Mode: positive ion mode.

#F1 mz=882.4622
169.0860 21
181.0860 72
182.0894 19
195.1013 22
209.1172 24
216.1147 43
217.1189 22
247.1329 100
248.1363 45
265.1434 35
Putatively 3,4-dimethyl-2,5-bis(3,4,5-trimethoxyphenyl)oxolane (C24H32O7, [2M+NH4]+): COc1cc(C2OC(c3cc(OC)c(OC)c(OC)c3)C(C)C2C)cc(OC)c1OC Isomers are not excluded. tR 11.1 min.
Peaks:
- m/z 169.0860 C9H13O3+
- m/z 181.0860 C10H13O3+
- m/z 195.1013 C11H15O3+
- m/z 209.1172 C12H17O3+
- m/z 216.1147 C14H16O2+•
- m/z 247.1329 C15H19O3+
- m/z 265.1434 C15H21O4+

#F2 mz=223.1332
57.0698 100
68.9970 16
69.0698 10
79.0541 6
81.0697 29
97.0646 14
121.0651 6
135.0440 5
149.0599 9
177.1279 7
Composition C13H19O3+; not identified further. (p = 1.00). tR 8.5 min.
Peaks:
- m/z 57.0698 C4H9+
- m/z 68.9970 C3HO2+
- m/z 69.0698 C5H9+
- m/z 79.0541 C6H7+
- m/z 81.0697 C6H9+
- m/z 97.0646 C6H9O+
- m/z 121.0651 C8H9O+
- m/z 135.0440 C8H7O2+ (loss of C5H12O)
- m/z 149.0599 C9H9O2+ (loss of C4H10O)
- m/z 177.1279 C12H17O+ (loss of CH2O2)

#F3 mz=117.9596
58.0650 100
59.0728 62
Unassigned. tR 10.7 min.

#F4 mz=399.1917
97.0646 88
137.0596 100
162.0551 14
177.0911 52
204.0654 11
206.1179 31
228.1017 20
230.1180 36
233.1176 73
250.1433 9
Ion C22H27N2O5+, likely [M+H]+ of C22H26N2O5; structure open. Likely class: Benzene and substituted derivatives. (p = 0.80). tR 5.8 min.
Peaks:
- m/z 97.0646 C6H9O+
- m/z 137.0596 C8H9O2+
- m/z 162.0551 C9H8NO2+
- m/z 177.0911 C11H13O2+
- m/z 204.0654 C11H10NO3+
- m/z 206.1179 C12H16NO2+
- m/z 228.1017 C14H14NO2+
- m/z 230.1180 C14H16NO2+
- m/z 233.1176 C14H17O3+
- m/z 250.1433 C14H20NO3+

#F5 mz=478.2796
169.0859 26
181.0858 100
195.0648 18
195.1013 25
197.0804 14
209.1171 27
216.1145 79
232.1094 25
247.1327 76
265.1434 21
Ion C26H40NO7+, likely [M+NH4]+ of C26H36O7; structure open. (p = 0.95). tR 11.1 min.
Peaks:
- m/z 169.0859 C9H13O3+
- m/z 181.0858 C10H13O3+
- m/z 195.0648 C10H11O4+
- m/z 195.1013 C11H15O3+
- m/z 197.0804 C10H13O4+
- m/z 209.1171 C12H17O3+
- m/z 216.1145 C14H16O2+•
- m/z 232.1094 C14H16O3+•
- m/z 247.1327 C15H19O3+
- m/z 265.1434 C15H21O4+
Possible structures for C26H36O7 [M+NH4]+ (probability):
- 14% CCCOc1c(OC)cc(C2OC(c3cc(OC)c(OC)c(OC)c3)C(C)C2C)cc1OC (in silico)
- 86% none of these

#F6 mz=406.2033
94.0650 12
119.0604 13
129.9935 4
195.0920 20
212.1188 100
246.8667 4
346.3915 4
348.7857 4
Composition C26H24N5+; not identified further. (p = 0.98). tR 8.7 min.
Peaks:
- m/z 94.0650 C6H8N+
- m/z 119.0604 C7H7N2+
- m/z 195.0920 C13H11N2+
- m/z 212.1188 C13H14N3+

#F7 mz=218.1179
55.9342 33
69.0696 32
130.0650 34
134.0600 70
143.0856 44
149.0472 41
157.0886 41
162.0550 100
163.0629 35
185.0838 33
Composition C13H16NO2+; not identified further. (p = 0.93). tR 6.1 min.
Peaks:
- m/z 69.0696 C5H9+
- m/z 130.0650 C9H8N+ (loss of C4H8O2)
- m/z 134.0600 C8H8NO+ (loss of C5H8O)
- m/z 143.0856 C11H11+ (loss of C2H5NO2)
- m/z 149.0472 C8H7NO2+•
- m/z 157.0886 C11H11N+•
- m/z 162.0550 C9H8NO2+ (loss of C4H8)
- m/z 163.0629 C9H9NO2+•
- m/z 185.0838 C12H11NO+•

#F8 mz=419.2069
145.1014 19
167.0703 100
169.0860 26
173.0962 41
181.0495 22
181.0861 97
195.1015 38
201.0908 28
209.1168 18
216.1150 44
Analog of Fragransin B2 (COc1cc(C2OC(c3cc(OC)c(O)c(OC)c3)C(C)C2C)cc(OC)c1O); mass difference +14.0157, +CH2. 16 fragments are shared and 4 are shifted. Ion C23H31O7+, neutral C23H30O7. The formula is firmer than the structure. tR 9.9 min.
Peaks:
- m/z 145.1014 C11H13+
- m/z 167.0703 C9H11O3+
- m/z 169.0860 C9H13O3+
- m/z 173.0962 C12H13O+
- m/z 181.0495 C9H9O4+
- m/z 181.0861 C10H13O3+
- m/z 195.1015 C11H15O3+
- m/z 201.0908 C13H13O2+
- m/z 209.1168 C12H17O3+
- m/z 216.1150 C14H16O2+•

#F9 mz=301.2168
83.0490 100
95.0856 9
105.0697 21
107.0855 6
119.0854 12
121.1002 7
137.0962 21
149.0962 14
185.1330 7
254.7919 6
Composition C20H29O2+; not identified further. (p = 0.99). tR 11.2 min.
Peaks:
- m/z 83.0490 C5H7O+
- m/z 95.0856 C7H11+
- m/z 105.0697 C8H9+
- m/z 107.0855 C8H11+
- m/z 119.0854 C9H11+
- m/z 121.1002 C9H13+
- m/z 137.0962 C9H13O+
- m/z 149.0962 C10H13O+
- m/z 185.1330 C14H17+

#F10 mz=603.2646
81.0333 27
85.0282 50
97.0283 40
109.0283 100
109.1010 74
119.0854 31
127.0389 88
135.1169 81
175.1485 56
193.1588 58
Composition C28H43O14+; not identified further. (p = 0.95). tR 6.6 min.
Peaks:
- m/z 81.0333 C5H5O+
- m/z 85.0282 C4H5O2+
- m/z 97.0283 C5H5O2+
- m/z 109.0283 C6H5O2+
- m/z 109.1010 C8H13+
- m/z 119.0854 C9H11+
- m/z 127.0389 C6H7O3+
- m/z 135.1169 C10H15+
- m/z 175.1485 C13H19+
- m/z 193.1588 C13H21O+

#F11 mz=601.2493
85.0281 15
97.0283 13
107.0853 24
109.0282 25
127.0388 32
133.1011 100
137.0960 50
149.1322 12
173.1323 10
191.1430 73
Composition C28H41O14+; not identified further. (p = 0.99). tR 6.6 min.
Peaks:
- m/z 85.0281 C4H5O2+
- m/z 97.0283 C5H5O2+
- m/z 107.0853 C8H11+
- m/z 109.0282 C6H5O2+
- m/z 127.0388 C6H7O3+
- m/z 133.1011 C10H13+
- m/z 137.0960 C9H13O+
- m/z 149.1322 C11H17+
- m/z 173.1323 C13H17+
- m/z 191.1430 C13H19O+

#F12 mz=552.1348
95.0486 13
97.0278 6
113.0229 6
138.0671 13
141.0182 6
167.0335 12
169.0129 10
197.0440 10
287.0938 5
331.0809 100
The ion is best explained as C24H26NO14+. tR 6.6 min.
Peaks:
- m/z 95.0486 C6H7O+
- m/z 97.0278 C5H5O2+
- m/z 113.0229 C5H5O3+
- m/z 138.0671 C8H10O2+•
- m/z 141.0182 C6H5O4+
- m/z 167.0335 C8H7O4+
- m/z 169.0129 C7H5O5+
- m/z 197.0440 C9H9O5+
- m/z 331.0809 C17H15O7+

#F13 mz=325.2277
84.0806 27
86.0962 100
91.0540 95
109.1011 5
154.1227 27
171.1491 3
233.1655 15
Composition C21H29N2O+; not identified further. Likely class: Carboxylic acids and derivatives. (p = 1.00). tR 6.9 min.
Peaks:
- m/z 84.0806 C5H10N+
- m/z 86.0962 C5H12N+
- m/z 91.0540 C7H7+
- m/z 109.1011 C8H13+
- m/z 154.1227 C9H16NO+
- m/z 233.1655 C14H21N2O+ (loss of C7H8)

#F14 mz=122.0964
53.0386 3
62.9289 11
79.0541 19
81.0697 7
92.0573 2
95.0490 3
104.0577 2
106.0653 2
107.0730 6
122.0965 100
Composition C8H12N+; not identified further. (p = 1.00). tR 6.4 min.
Peaks:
- m/z 53.0386 C4H5+ (loss of C4H7N)
- m/z 79.0541 C6H7+ (loss of C2H5N)
- m/z 81.0697 C6H9+ (loss of C2H3N)
- m/z 106.0653 C7H8N+ (loss of CH4)
- m/z 107.0730 C7H9N+•
- m/z 122.0965 C8H12N+ precursor

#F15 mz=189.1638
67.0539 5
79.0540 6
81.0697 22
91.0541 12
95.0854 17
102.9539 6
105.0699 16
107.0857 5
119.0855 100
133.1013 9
Composition C14H21+; not identified further. (p = 1.00). tR 7.2 min.
Peaks:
- m/z 67.0539 C5H7+
- m/z 79.0540 C6H7+
- m/z 81.0697 C6H9+
- m/z 91.0541 C7H7+ (loss of C7H14)
- m/z 95.0854 C7H11+ (loss of C7H10)
- m/z 105.0699 C8H9+ (loss of C6H12)
- m/z 107.0857 C8H11+ (loss of C6H10)
- m/z 119.0855 C9H11+ (loss of C5H10)
- m/z 133.1013 C10H13+ (loss of C4H8)
Possible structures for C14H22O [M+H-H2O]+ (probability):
- 7% C=CC=CC=CC=CC(O)CCCCC (in silico)
- 93% none of these

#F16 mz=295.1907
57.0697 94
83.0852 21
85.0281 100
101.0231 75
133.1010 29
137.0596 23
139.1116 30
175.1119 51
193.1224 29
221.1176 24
Composition C17H27O4+; not identified further. (p = 1.00). tR 10.2 min.
Peaks:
- m/z 57.0697 C4H9+
- m/z 83.0852 C6H11+
- m/z 85.0281 C4H5O2+
- m/z 101.0231 C4H5O3+
- m/z 133.1010 C10H13+
- m/z 137.0596 C8H9O2+
- m/z 139.1116 C9H15O+
- m/z 175.1119 C12H15O+
- m/z 193.1224 C12H17O2+
- m/z 221.1176 C13H17O3+ (loss of C4H10O)

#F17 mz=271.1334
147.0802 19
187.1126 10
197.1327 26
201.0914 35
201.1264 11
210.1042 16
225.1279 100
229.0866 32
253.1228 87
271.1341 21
Composition C17H19O3+; not identified further. (p = 0.99). tR 10.4 min.
Peaks:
- m/z 147.0802 C10H11O+
- m/z 197.1327 C15H17+ (loss of C2H2O3)
- m/z 201.0914 C13H13O2+ (loss of C4H6O)
- m/z 201.1264 C14H17O+ (loss of C3H2O2)
- m/z 210.1042 C15H14O+•
- m/z 225.1279 C16H17O+ (loss of CH2O2)
- m/z 229.0866 C14H13O3+ (loss of C3H6)
- m/z 253.1228 C17H17O2+ (loss of H2O)
- m/z 271.1341 C17H19O3+ precursor

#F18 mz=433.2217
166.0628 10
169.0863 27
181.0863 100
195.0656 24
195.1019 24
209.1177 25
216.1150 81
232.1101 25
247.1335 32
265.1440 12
Neutral formula C24H32O7 ([M+H]+); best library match 3,4-dimethyl-2,5-bis(3,4,5-trimethoxyphenyl)oxolane, SMILES COc1cc(C2OC(c3cc(OC)c(OC)c(OC)c3)C(C)C2C)cc(OC)c1OC. tR 11.1 min.
Peaks:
- m/z 169.0863 C9H13O3+
- m/z 181.0863 C10H13O3+
- m/z 195.0656 C10H11O4+
- m/z 195.1019 C11H15O3+
- m/z 209.1177 C12H17O3+
- m/z 216.1150 C14H16O2+•
- m/z 232.1101 C14H16O3+•
- m/z 247.1335 C15H19O3+
- m/z 265.1440 C15H21O4+

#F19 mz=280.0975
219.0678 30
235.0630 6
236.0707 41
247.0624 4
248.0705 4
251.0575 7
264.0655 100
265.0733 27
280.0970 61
Ion C17H14NO3+, likely [M+H]+ of C17H13NO3; structure open. (p = 0.94). tR 9.2 min.
Peaks:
- m/z 219.0678 C15H9NO+•
- m/z 236.0707 C15H10NO2+ (loss of C2H4O)
- m/z 264.0655 C16H10NO3+ (loss of CH4)
- m/z 265.0733 C16H11NO3+•
- m/z 280.0970 C17H14NO3+ precursor
Possible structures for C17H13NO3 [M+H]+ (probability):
- 22% Aristolactam BII, COc1cc2c3c(cc4ccccc4c3c1OC)N=C2O
- 7% COc1cc2ccnc3c2c(c1OC)-c1cc(O)ccc1-3
- 4% COc1cc2ccnc3c2c(c1OC)-c1c(O)cccc1-3
- 67% none of these

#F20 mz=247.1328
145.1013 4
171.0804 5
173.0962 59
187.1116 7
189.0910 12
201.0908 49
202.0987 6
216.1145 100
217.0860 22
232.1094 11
Composition C15H19O3+; not identified further. (p = 1.00). tR 11.1 min.
Peaks:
- m/z 145.1013 C11H13+
- m/z 171.0804 C12H11O+ (loss of C3H8O2)
- m/z 173.0962 C12H13O+ (loss of C3H6O2)
- m/z 187.1116 C13H15O+ (loss of C2H4O2)
- m/z 189.0910 C12H13O2+ (loss of C3H6O)
- m/z 201.0908 C13H13O2+ (loss of C2H6O)
- m/z 216.1145 C14H16O2+•
- m/z 217.0860 C13H13O3+ (loss of C2H6)
- m/z 232.1094 C14H16O3+•

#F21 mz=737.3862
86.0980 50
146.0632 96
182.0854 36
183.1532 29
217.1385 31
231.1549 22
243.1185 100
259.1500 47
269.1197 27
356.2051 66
Unassigned. tR 5.7 min.

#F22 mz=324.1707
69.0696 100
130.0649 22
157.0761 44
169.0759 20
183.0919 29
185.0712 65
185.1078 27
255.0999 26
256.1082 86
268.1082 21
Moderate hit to neoechinulin A, CC1NC(=O)C(=Cc2c(C(C)(C)C=C)[nH]c3ccccc23)NC1=O; C19H21N3O2 as [M+H]+. The formula is firmer than the structure. Ambiguous: C=CC(C)(C)c1[nH]c2ccccc2c1Cc1[nH]c(=O)c(C)nc1O fits too. tR 7.4 min.
Peaks:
- m/z 69.0696 C5H9+
- m/z 130.0649 C9H8N+
- m/z 157.0761 C10H9N2+
- m/z 169.0759 C11H9N2+
- m/z 183.0919 C12H11N2+
- m/z 185.0712 C11H9N2O+
- m/z 185.1078 C12H13N2+
- m/z 255.0999 C14H13N3O2+•
- m/z 256.1082 C14H14N3O2+ (loss of C5H8)
- m/z 268.1082 C15H14N3O2+ (loss of C4H8)

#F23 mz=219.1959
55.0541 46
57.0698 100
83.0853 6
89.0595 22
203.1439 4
Ion C12H27O3+, likely [M+H]+ of C12H26O3; structure open. (p = 0.99). tR 10.9 min.
Peaks:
- m/z 55.0541 C4H7+
- m/z 57.0698 C4H9+
- m/z 83.0853 C6H11+
Possible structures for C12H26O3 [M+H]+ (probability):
- 16% 1-[2-(2-butoxyethoxy)ethoxy]butane, CCCCOCCOCCOCCCC
- 3% 2-(2-octoxyethoxy)ethanol, CCCCCCCCOCCOCCO
- 81% none of these

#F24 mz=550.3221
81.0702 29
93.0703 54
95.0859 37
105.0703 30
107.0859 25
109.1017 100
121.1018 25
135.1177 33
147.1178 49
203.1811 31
Ion C26H48NO11+, likely [M+NH4]+ of C26H44O11; structure open. Likely class: Prenol lipids. (p = 0.97). tR 6.6 min.
Peaks:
- m/z 81.0702 C6H9+
- m/z 93.0703 C7H9+
- m/z 95.0859 C7H11+
- m/z 105.0703 C8H9+
- m/z 107.0859 C8H11+
- m/z 109.1017 C8H13+
- m/z 121.1018 C9H13+

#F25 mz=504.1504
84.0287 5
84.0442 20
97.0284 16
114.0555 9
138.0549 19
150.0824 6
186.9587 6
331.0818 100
Level 4: C24H26NO11+. tR 7.4 min.
Peaks:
- m/z 97.0284 C5H5O2+
- m/z 331.0818 C17H15O7+

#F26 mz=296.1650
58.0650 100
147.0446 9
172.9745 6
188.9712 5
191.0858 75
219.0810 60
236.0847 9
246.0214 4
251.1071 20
Ion C19H22NO2+, likely [M]+ of C19H22NO2; structure open. (p = 0.97). tR 6.3 min.
Peaks:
- m/z 58.0650 C3H8N+
- m/z 147.0446 C9H7O2+
- m/z 191.0858 C15H11+
- m/z 219.0810 C16H11O+ (loss of C3H11NO)
- m/z 251.1071 C17H15O2+ (loss of C2H7N)
Possible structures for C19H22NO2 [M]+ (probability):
- 14% COc1ccc2c(c1O)-c1cccc3c1C(C2)[N+](C)(C)CC3
- 12% COc1cc2c3c(c1O)-c1ccccc1CC3[N+](C)(C)CC2 (in silico)
- 8% Annonamine, COc1c(O)cc2c3c1-c1ccccc1CC3[N+](C)(C)CC2
- 66% none of these

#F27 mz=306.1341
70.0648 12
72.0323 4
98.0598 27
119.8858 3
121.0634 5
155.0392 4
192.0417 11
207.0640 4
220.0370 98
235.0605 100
Composition C16H20NO5+; not identified further. (p = 1.00). tR 8.0 min.
Peaks:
- m/z 70.0648 C4H8N+
- m/z 98.0598 C5H8NO+
- m/z 192.0417 C10H8O4+•
- m/z 220.0370 C11H8O5+•
- m/z 235.0605 C12H11O5+ (loss of C4H9N)

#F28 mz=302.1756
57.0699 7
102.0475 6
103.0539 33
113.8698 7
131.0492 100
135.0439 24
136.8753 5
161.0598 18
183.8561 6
Composition C18H24NO3+; not identified further. Likely class: Benzodioxoles. (p = 1.00). tR 10.1 min.
Peaks:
- m/z 57.0699 C4H9+
- m/z 103.0539 C8H7+
- m/z 131.0492 C9H7O+
- m/z 135.0439 C8H7O2+
- m/z 161.0598 C10H9O2+

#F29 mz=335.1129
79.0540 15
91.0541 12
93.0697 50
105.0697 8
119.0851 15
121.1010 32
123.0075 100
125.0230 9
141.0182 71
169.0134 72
Best ion formula, uncertain: C17H19O7+. (p = 0.83). tR 7.5 min.
Peaks:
- m/z 79.0540 C6H7+
- m/z 91.0541 C7H7+
- m/z 93.0697 C7H9+
- m/z 105.0697 C8H9+
- m/z 119.0851 C9H11+
- m/z 121.1010 C9H13+
- m/z 125.0230 C6H5O3+
- m/z 141.0182 C6H5O4+
- m/z 169.0134 C7H5O5+

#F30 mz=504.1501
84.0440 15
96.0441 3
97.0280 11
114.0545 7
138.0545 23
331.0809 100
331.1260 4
Formula only (level 4): ion C24H26NO11+; adduct uncertain. tR 6.7 min.
Peaks:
- m/z 97.0280 C5H5O2+
- m/z 331.0809 C17H15O7+

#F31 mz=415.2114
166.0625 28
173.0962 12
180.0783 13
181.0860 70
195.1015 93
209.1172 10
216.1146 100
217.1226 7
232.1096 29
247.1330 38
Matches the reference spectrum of 3,4-dimethyl-2,5-bis(3,4,5-trimethoxyphenyl)oxolane. Formula C24H32O7, ion [M+H-H2O]+, structure COc1cc(C2OC(c3cc(OC)c(OC)c(OC)c3)C(C)C2C)cc(OC)c1OC. No standard was run, so an isomer is possible. tR 11.1 min.
Peaks:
- m/z 166.0625 C9H10O3+•
- m/z 173.0962 C12H13O+
- m/z 180.0783 C10H12O3+•
- m/z 181.0860 C10H13O3+
- m/z 195.1015 C11H15O3+
- m/z 209.1172 C12H17O3+
- m/z 216.1146 C14H16O2+•
- m/z 217.1226 C14H17O2+
- m/z 232.1096 C14H16O3+•
- m/z 247.1330 C15H19O3+

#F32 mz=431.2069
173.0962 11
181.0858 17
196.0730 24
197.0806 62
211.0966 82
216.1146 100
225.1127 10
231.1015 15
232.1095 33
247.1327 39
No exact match. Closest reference: 3,4-dimethyl-2,5-bis(3,4,5-trimethoxyphenyl)oxolane, COc1cc(C2OC(c3cc(OC)c(OC)c(OC)c3)C(C)C2C)cc(OC)c1OC ([M+H-H2O]+ 415.2115), shifted by +15.9949 (+O). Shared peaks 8, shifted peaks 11. Ion formula C24H31O7+. The scaffold is a hypothesis. tR 10.7 min.
Peaks:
- m/z 173.0962 C12H13O+
- m/z 181.0858 C10H13O3+
- m/z 196.0730 C10H12O4+•
- m/z 197.0806 C10H13O4+
- m/z 211.0966 C11H15O4+
- m/z 216.1146 C14H16O2+•
- m/z 225.1127 C12H17O4+
- m/z 232.1095 C14H16O3+•
- m/z 247.1327 C15H19O3+

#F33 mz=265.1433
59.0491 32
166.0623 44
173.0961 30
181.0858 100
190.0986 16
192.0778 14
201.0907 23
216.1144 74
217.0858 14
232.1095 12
Composition C15H21O4+; not identified further. (p = 0.99). tR 11.1 min.
Peaks:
- m/z 59.0491 C3H7O+
- m/z 166.0623 C9H10O3+•
- m/z 173.0961 C12H13O+ (loss of C3H8O3)
- m/z 181.0858 C10H13O3+ (loss of C5H8O)
- m/z 190.0986 C12H14O2+•
- m/z 192.0778 C11H12O3+•
- m/z 201.0907 C13H13O2+ (loss of C2H8O2)
- m/z 216.1144 C14H16O2+•
- m/z 217.0858 C13H13O3+ (loss of C2H8O)
- m/z 232.1095 C14H16O3+•

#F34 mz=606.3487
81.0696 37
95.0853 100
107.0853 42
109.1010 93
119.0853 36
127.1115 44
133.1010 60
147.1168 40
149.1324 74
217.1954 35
Ion C29H52NO12+, likely [M+NH4]+ of C29H48O12; structure open. (p = 0.98). tR 7.2 min.
Peaks:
- m/z 81.0696 C6H9+
- m/z 95.0853 C7H11+
- m/z 107.0853 C8H11+
- m/z 109.1010 C8H13+
- m/z 119.0853 C9H11+
- m/z 127.1115 C8H15O+
- m/z 133.1010 C10H13+
- m/z 147.1168 C11H15+
- m/z 149.1324 C11H17+
- m/z 217.1954 C16H25+

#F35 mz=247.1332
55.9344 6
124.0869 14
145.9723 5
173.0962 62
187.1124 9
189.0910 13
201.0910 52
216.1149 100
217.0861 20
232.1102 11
Composition C15H19O3+; not identified further. (p = 1.00). tR 10.7 min.
Peaks:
- m/z 173.0962 C12H13O+ (loss of C3H6O2)
- m/z 187.1124 C13H15O+ (loss of C2H4O2)
- m/z 189.0910 C12H13O2+ (loss of C3H6O)
- m/z 201.0910 C13H13O2+ (loss of C2H6O)
- m/z 216.1149 C14H16O2+•
- m/z 217.0861 C13H13O3+ (loss of C2H6)

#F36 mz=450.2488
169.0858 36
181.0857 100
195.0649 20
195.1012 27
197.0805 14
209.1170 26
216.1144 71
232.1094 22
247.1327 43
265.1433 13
Neutral formula C24H32O7 ([M+NH4]+); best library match 3,4-dimethyl-2,5-bis(3,4,5-trimethoxyphenyl)oxolane, SMILES COc1cc(C2OC(c3cc(OC)c(OC)c(OC)c3)C(C)C2C)cc(OC)c1OC. Regioisomers cannot be ruled out by MS2. tR 11.1 min.
Peaks:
- m/z 169.0858 C9H13O3+
- m/z 181.0857 C10H13O3+
- m/z 195.0649 C10H11O4+
- m/z 195.1012 C11H15O3+
- m/z 197.0805 C10H13O4+
- m/z 209.1170 C12H17O3+
- m/z 216.1144 C14H16O2+•
- m/z 232.1094 C14H16O3+•
- m/z 247.1327 C15H19O3+
- m/z 265.1433 C15H21O4+

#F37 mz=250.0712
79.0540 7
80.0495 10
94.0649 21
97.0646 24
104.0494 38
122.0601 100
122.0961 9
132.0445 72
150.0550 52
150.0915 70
Ion C12H12NO5+, likely [M+H]+ of C12H11NO5; structure open. (p = 0.71). tR 5.8 min.
Peaks:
- m/z 79.0540 C6H7+
- m/z 80.0495 C5H6N+
- m/z 94.0649 C6H8N+
- m/z 97.0646 C6H9O+
- m/z 104.0494 C7H6N+
- m/z 122.0601 C7H8NO+
- m/z 132.0445 C8H6NO+
- m/z 150.0550 C8H8NO2+
- m/z 150.0915 C9H12NO+ (loss of C3O4)
Possible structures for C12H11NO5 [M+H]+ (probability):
- 16% methyl 3-oxo-3-(3-oxo-1,4-benzoxazin-4-yl)propanoate, COC(=O)CC(=O)N1C(=O)COc2ccccc21
- 84% none of these

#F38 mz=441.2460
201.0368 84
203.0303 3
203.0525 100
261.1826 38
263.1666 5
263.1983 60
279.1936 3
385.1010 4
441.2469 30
Ion C21H38NaO8+, likely [M+Na]+ of C21H38O8; structure open. (p = 0.99). tR 5.7 min.
Peaks:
- m/z 201.0368 C6H10NaO6+
- m/z 203.0525 C6H12NaO6+
- m/z 261.1826 C15H26NaO2+
- m/z 263.1983 C15H28NaO2+
- m/z 441.2469 C21H38NaO8+ precursor

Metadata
Organism or sample type: Piper
Acquired on: Orbitrap ID-X
Preparation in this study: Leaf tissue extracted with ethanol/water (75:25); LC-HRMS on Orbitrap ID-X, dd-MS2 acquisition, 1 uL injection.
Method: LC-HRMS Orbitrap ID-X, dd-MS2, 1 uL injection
Material: leaf
Extract: ethanol/water 75:25
Dataset: Piper Plants LC-HRMS Screening
